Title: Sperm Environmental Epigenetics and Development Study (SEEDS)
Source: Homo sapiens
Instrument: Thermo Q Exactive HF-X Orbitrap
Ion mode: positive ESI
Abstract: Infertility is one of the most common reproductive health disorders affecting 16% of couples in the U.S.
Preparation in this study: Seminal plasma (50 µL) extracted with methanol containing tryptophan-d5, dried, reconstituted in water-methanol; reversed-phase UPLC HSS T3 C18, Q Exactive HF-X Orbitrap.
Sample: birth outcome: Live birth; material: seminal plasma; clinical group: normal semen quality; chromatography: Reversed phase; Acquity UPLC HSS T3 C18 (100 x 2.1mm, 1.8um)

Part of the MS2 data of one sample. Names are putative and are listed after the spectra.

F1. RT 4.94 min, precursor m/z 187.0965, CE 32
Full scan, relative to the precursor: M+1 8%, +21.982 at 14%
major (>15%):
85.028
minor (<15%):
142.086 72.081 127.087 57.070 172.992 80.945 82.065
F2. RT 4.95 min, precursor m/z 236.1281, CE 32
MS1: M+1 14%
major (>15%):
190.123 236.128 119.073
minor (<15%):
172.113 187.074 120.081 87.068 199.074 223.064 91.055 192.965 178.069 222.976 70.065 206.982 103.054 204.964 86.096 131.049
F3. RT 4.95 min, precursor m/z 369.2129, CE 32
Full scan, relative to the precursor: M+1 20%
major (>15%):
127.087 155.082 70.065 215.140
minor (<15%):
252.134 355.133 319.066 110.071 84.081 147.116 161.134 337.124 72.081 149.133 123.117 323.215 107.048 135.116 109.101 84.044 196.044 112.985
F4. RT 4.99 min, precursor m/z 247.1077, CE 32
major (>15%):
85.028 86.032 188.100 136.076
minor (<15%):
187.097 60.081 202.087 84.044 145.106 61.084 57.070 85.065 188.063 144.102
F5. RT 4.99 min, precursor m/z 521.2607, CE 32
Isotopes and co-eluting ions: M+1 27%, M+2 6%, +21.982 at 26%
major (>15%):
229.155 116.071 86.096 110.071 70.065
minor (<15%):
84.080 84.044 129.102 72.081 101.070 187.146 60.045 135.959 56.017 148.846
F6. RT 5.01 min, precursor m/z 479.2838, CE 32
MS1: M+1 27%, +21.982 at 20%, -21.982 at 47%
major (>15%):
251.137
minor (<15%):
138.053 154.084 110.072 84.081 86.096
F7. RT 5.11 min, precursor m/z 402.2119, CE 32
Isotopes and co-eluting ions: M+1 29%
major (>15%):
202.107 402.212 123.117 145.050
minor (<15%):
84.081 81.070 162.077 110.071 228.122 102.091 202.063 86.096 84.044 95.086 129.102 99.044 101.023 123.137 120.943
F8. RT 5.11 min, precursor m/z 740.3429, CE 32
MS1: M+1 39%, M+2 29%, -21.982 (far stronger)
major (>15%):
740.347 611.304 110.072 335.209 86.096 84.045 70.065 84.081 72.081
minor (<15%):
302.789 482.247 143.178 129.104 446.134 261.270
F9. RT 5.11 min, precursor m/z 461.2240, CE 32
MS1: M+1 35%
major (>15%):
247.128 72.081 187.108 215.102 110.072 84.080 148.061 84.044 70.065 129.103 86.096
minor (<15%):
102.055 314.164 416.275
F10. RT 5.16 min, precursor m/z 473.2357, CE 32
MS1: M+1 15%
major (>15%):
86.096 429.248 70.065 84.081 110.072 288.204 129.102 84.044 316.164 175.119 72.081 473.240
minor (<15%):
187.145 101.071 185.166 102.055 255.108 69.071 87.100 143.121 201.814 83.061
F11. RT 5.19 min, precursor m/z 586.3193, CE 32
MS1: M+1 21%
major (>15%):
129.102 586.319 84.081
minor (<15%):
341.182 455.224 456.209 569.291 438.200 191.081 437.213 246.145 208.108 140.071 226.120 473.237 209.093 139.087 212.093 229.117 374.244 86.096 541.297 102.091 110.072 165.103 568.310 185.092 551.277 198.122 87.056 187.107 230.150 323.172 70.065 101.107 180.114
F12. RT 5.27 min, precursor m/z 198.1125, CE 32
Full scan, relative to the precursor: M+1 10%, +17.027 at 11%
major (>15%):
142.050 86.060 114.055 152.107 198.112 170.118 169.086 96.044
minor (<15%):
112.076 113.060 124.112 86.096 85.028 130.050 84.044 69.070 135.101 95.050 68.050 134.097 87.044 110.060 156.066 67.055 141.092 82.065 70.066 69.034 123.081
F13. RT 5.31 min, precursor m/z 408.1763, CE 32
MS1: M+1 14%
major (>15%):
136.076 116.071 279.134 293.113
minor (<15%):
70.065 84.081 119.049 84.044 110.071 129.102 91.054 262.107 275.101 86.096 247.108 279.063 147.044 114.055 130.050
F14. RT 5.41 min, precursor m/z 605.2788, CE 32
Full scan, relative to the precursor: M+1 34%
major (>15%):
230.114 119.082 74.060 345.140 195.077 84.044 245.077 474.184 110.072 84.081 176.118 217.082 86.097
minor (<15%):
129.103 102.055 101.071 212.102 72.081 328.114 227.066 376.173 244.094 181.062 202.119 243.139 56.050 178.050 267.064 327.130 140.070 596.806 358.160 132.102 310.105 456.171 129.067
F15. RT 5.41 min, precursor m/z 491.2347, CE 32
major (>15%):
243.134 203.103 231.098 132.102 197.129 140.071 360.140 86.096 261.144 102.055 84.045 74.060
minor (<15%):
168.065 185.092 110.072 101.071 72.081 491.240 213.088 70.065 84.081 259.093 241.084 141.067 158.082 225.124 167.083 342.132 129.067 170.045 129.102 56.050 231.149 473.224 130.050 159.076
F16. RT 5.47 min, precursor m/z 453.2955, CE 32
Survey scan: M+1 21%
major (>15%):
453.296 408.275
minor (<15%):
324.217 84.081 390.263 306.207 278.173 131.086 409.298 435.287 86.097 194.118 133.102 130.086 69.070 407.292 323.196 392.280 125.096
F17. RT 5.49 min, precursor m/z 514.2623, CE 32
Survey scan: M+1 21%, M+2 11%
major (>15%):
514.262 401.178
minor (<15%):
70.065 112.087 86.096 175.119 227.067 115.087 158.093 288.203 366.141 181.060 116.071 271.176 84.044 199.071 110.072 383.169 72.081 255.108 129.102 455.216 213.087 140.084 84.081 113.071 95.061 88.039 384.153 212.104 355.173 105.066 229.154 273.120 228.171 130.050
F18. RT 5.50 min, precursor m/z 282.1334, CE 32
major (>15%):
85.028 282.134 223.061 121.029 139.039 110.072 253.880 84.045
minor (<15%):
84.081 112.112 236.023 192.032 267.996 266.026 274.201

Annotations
F1 (187.0965): Composition C9H15O4+; not identified further.
Structure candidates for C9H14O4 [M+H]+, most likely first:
- 18% (5-oxooxolan-3-yl) 3-methylbutanoate, CC(C)CC(=O)OC1COC(=O)C1
- 4% (5-oxooxolan-3-yl) 2-methylbutanoate, CCC(C)C(=O)OC1COC(=O)C1
- 3% (5-oxooxolan-3-yl) pentanoate, CCCCC(=O)OC1COC(=O)C1
- 75% not listed
Assigned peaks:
- 85.028 = C4H5O2+
F2 (236.1281): Likely formula C13H17NO3 ([M+H]+, ion C13H18NO3+). Likely class: Carboxylic acids and derivatives.
Structure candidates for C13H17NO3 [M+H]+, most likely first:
- 19% CC(=O)C(C)NC(Cc1ccccc1)C(=O)O (in silico)
- 81% not listed
Assigned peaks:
- 119.073 = C8H9N+•
- 172.113 = C12H14N+ loss of CH2O2 + H2O
- 190.123 = C12H16NO+ loss of CH2O2
- 236.128 = C13H18NO3+ (precursor)
F3 (369.2129): Likely formula C17H28N4O5 ([M+H]+, ion C17H29N4O5+).
Structure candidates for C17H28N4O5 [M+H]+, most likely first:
- 22% CC(C)C(NC(=O)C1CCCN1C(=O)C1CCCN1C(=O)CN)C(=O)O (in silico)
- 78% not listed
Assigned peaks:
- 70.065 = C4H8N+
- 84.081 = C5H10N+
- 110.071 = C5H8N3+
- 127.087 = C6H11N2O+
- 147.116 = C11H15+
- 155.082 = C7H11N2O2+
- 215.140 = C10H19N2O3+
- 252.134 = C12H18N3O3+
F4 (247.1077): Composition C13H15N2O3+; not identified further. Likely class: Carboxylic acids and derivatives.
Structure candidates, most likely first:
- 30% Phenylacetylglutamine, NC(=O)CCC(NC(=O)Cc1ccccc1)C(=O)O as [M+H-H2O]+
- 30% Antineoplaston A10, O=C1CCC(NC(=O)Cc2ccccc2)C(=O)N1 as [M+H]+
- 4% O=C1CCC(NC(=O)C2=CC=CCC=C2)C(=O)N1 as [M+H]+
- 36% not listed
Assigned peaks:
- 60.081 = C3H10N+
- 84.044 = C4H6NO+
- 85.028 = C4H5O2+
- 136.076 = C8H10NO+
- 202.087 = C12H12NO2+ loss of CH3NO
F5 (521.2607): Composition C25H37N4O8+; not identified further.
Assigned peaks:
- 70.065 = C4H8N+
- 72.081 = C4H10N+
- 84.044 = C4H6NO+
- 84.080 = C5H10N+
- 86.096 = C5H12N+
- 101.070 = C4H9N2O+
- 110.071 = C5H8N3+
- 116.071 = C5H10NO2+
- 129.102 = C6H13N2O+
- 229.155 = C11H21N2O3+
F6 (479.2838): Composition C22H40N4NaO6+; not identified further.
Assigned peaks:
- 138.053 = C5H9NNaO2+
- 154.084 = C6H13NNaO2+
- 251.137 = C11H20N2NaO3+
F7 (402.2119): Likely formula C19H31NO8 ([M+H]+, ion C19H32NO8+).
Structure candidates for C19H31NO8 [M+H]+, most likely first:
- 22% CC1(C)CC(OC(=O)CCC(=O)O)CC(C)(C)N1CCOC(=O)CCC(=O)O (in silico)
- 78% not listed
Assigned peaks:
- 81.070 = C6H9+
- 84.081 = C5H10N+
- 102.091 = C5H12NO+
- 123.117 = C9H15+
- 145.050 = C6H9O4+
- 162.077 = C6H12NO4+
- 202.107 = C9H16NO4+
- 402.212 = C19H32NO8+ (precursor)
F8 (740.3429): Likely formula C30H51N7O13 ([M+Na]+, ion C30H51N7NaO13+). This ion alone may not settle the call.
Assigned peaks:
- 70.065 = C4H8N+
- 72.081 = C4H10N+
- 84.045 = C4H6NO+
- 84.081 = C5H10N+
- 86.096 = C5H12N+
- 110.072 = C5H8N3+
- 446.134 = C10H25N5NaO13+
- 740.347 = C30H51N7NaO13+ (precursor)
F9 (461.2240): Likely formula C19H32N4O9 ([M+H]+, ion C19H33N4O9+).
Assigned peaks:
- 70.065 = C4H8N+
- 72.081 = C4H10N+
- 84.044 = C4H6NO+
- 84.080 = C5H10N+
- 86.096 = C5H12N+
- 102.055 = C4H8NO2+
- 110.072 = C5H8N3+
- 129.103 = C6H13N2O+
- 148.061 = C5H10NO4+
- 187.108 = C8H15N2O3+
- 215.102 = C9H15N2O4+
- 247.128 = C10H19N2O5+
- 314.164 = C18H22N2O3+•
F10 (473.2357): Composition C19H33N6O8+; not identified further. This ion alone may not settle the call.
Assigned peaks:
- 69.071 = C5H9+
- 70.065 = C4H8N+
- 72.081 = C4H10N+
- 83.061 = C4H7N2+
- 84.044 = C4H6NO+
- 84.081 = C5H10N+
- 86.096 = C5H12N+
- 101.071 = C4H9N2O+
- 102.055 = C4H8NO2+
- 110.072 = C5H8N3+
- 129.102 = C6H13N2O+
- 175.119 = C6H15N4O2+
- 187.145 = C9H19N2O2+
- 316.164 = C14H24N2O6+•
- 473.240 = C19H33N6O8+ (precursor)
F11 (586.3193): Likely formula C25H43N7O9 ([M+H]+, ion C25H44N7O9+).
Assigned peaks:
- 84.081 = C5H10N+
- 129.102 = C6H13N2O+
- 140.071 = C7H10NO2+
- 191.081 = C10H11N2O2+
- 208.108 = C10H14N3O2+
- 226.120 = C10H16N3O3+
- 246.145 = C10H20N3O4+
- 437.213 = C19H29N6O6+
- 455.224 = C19H31N6O7+
- 456.209 = C19H30N5O8+
- 473.237 = C19H33N6O8+
- 586.319 = C25H44N7O9+ (precursor)
F12 (198.1125): Composition C10H16NO3+; not identified further.
Assigned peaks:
- 69.070 = C5H9+
- 84.044 = C4H6NO+
- 85.028 = C4H5O2+
- 86.060 = C4H8NO+
- 86.096 = C5H12N+
- 96.044 = C5H6NO+
- 112.076 = C6H10NO+ loss of C4H6O2
- 113.060 = C6H9O2+ loss of C4H7NO
- 114.055 = C5H8NO2+ loss of C5H8O
- 124.112 = C8H14N+ loss of C2H2O3
- 130.050 = C5H8NO3+ loss of C5H8
- 142.050 = C6H8NO3+ loss of C4H8
- 152.107 = C9H14NO+ loss of CH2O2
- 169.086 = C9H13O3+ loss of CH3N
- 170.118 = C9H16NO2+ loss of CO
- 198.112 = C10H16NO3+ (precursor)
F13 (408.1763): Likely formula C19H25N3O7 ([M+H]+, ion C19H26N3O7+).
Structure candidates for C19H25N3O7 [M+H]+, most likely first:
- 13% NC(CCC(=O)NC(Cc1ccc(O)cc1)C(=O)N1CCCC1C(=O)O)C(=O)O (in silico)
- 4% Tyr-Glu-Pro, NC(Cc1ccc(O)cc1)C(=O)NC(CCC(=O)O)C(=O)N1CCCC1C(=O)O
- 83% not listed
Assigned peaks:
- 70.065 = C4H8N+
- 84.081 = C5H10N+
- 116.071 = C5H10NO2+
- 119.049 = C8H7O+
- 136.076 = C8H10NO+
- 279.134 = C14H19N2O4+
- 293.113 = C14H17N2O5+
F14 (605.2788): Likely formula C24H40N6O12 ([M+H]+, ion C24H41N6O12+).
Assigned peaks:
- 56.050 = C3H6N+
- 72.081 = C4H10N+
- 74.060 = C3H8NO+
- 84.044 = C4H6NO+
- 84.081 = C5H10N+
- 86.097 = C5H12N+
- 101.071 = C4H9N2O+
- 102.055 = C4H8NO2+
- 110.072 = C5H8N3+
- 119.082 = C4H11N2O2+
- 129.067 = C5H9N2O2+
- 129.103 = C6H13N2O+
- 132.102 = C6H14NO2+
- 176.118 = C10H14N3+
- 178.050 = C9H8NO3+
- 181.062 = C8H9N2O3+
- 195.077 = C9H11N2O3+
- 202.119 = C8H16N3O3+
- 212.102 = C9H14N3O3+
- 217.082 = C8H13N2O5+
- 227.066 = C9H11N2O5+
- 230.114 = C9H16N3O4+
- 243.139 = C16H19O2+
- 244.094 = C9H14N3O5+
- 245.077 = C9H13N2O6+
- 267.064 = C16H11O4+
- 327.130 = C13H19N4O6+
- 328.114 = C13H18N3O7+
- 358.160 = C15H24N3O7+
- 474.184 = C18H28N5O10+
F15 (491.2347): Likely formula C20H34N4O10 ([M+H]+, ion C20H35N4O10+). Likely class: Polypeptides.
Structure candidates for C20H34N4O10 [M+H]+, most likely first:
- 9% CC(C)CC(NC(=O)C(CCC(=O)O)NC(=O)C(CCC(=O)O)NC(=O)C(N)C(C)O)C(=O)O (in silico)
- 3% CCC(C)C(NC(=O)C(CCC(=O)O)NC(=O)C(CCC(=O)O)NC(=O)C(N)C(C)O)C(=O)O (in silico)
- 88% not listed
Assigned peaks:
- 70.065 = C4H8N+
- 72.081 = C4H10N+
- 74.060 = C3H8NO+
- 84.045 = C4H6NO+
- 84.081 = C5H10N+
- 86.096 = C5H12N+
- 101.071 = C4H9N2O+
- 102.055 = C4H8NO2+
- 110.072 = C5H8N3+
- 129.067 = C5H9N2O2+
- 132.102 = C6H14NO2+
- 140.071 = C7H10NO2+
- 141.067 = C6H9N2O2+
- 168.065 = C8H10NO3+
- 185.092 = C8H13N2O3+
- 197.129 = C10H17N2O2+
- 203.103 = C8H15N2O4+
- 225.124 = C11H17N2O3+
- 231.098 = C9H15N2O5+
- 243.134 = C11H19N2O4+
- 259.093 = C10H15N2O6+
- 261.144 = C11H21N2O5+
- 360.140 = C14H22N3O8+
- 491.240 = C20H35N4O10+ (precursor)
F16 (453.2955): Formula C24H40N2O6 ([M+H]+), rings plus double bonds: 6. No structure assigned.
Assigned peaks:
- 84.081 = C5H10N+
- 86.097 = C5H12N+
- 131.086 = C10H11+
- 306.207 = C18H28NO3+
- 324.217 = C18H30NO4+
- 390.263 = C23H36NO4+ loss of CH5NO2
- 408.275 = C23H38NO5+ loss of CH3NO
- 435.287 = C24H39N2O5+ loss of H2O
- 453.296 = C24H41N2O6+ (precursor)
F17 (514.2623): Composition C21H36N7O8+; not identified further. This ion alone may not settle the call.
Assigned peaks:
- 70.065 = C4H8N+
- 72.081 = C4H10N+
- 84.044 = C4H6NO+
- 84.081 = C5H10N+
- 86.096 = C5H12N+
- 95.061 = C5H7N2+
- 110.072 = C5H8N3+
- 112.087 = C5H10N3+
- 113.071 = C5H9N2O+
- 115.087 = C5H11N2O+
- 116.071 = C5H10NO2+
- 129.102 = C6H13N2O+
- 158.093 = C6H12N3O2+
- 175.119 = C6H15N4O2+
- 181.060 = C8H9N2O3+
- 199.071 = C8H11N2O4+
- 213.087 = C9H13N2O4+
- 227.067 = C9H11N2O5+
- 255.108 = C9H19O8+
- 271.176 = C12H23N4O3+
- 288.203 = C12H26N5O3+
- 366.141 = C15H20N5O6+
- 383.169 = C15H23N6O6+
- 401.178 = C15H25N6O7+
- 514.262 = C21H36N7O8+ (precursor)
F18 (282.1334): Composition C14H20NO5+; not identified further.
Structure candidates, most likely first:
- 14% C[N+](C)(C)CC(CC(=O)[O-])OC(=O)c1ccc(O)cc1 as [M]+ (in silico)
- 4% C[N+](C)(C)C(COC(=O)c1ccc(O)cc1)CC(=O)[O-] as [M]+
- 4% [3-carboxy-2-(2-hydroxybenzoyl)oxypropyl]-trimethylazanium, C[N+](C)(C)CC(CC(=O)[O-])OC(=O)c1ccccc1O as [M+H]+ (in silico)
- 3% C[N+](C)(C)CC(O)CC(=O)Oc1cccc(C(=O)O)c1 as [M]+ (in silico)
- 75% not listed
Assigned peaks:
- 84.045 = C4H6NO+
- 84.081 = C5H10N+
- 85.028 = C4H5O2+
- 112.112 = C7H14N+
- 121.029 = C7H5O2+
- 139.039 = C7H7O3+
- 223.061 = C11H11O5+ loss of C3H9N
- 282.134 = C14H20NO5+ (precursor)
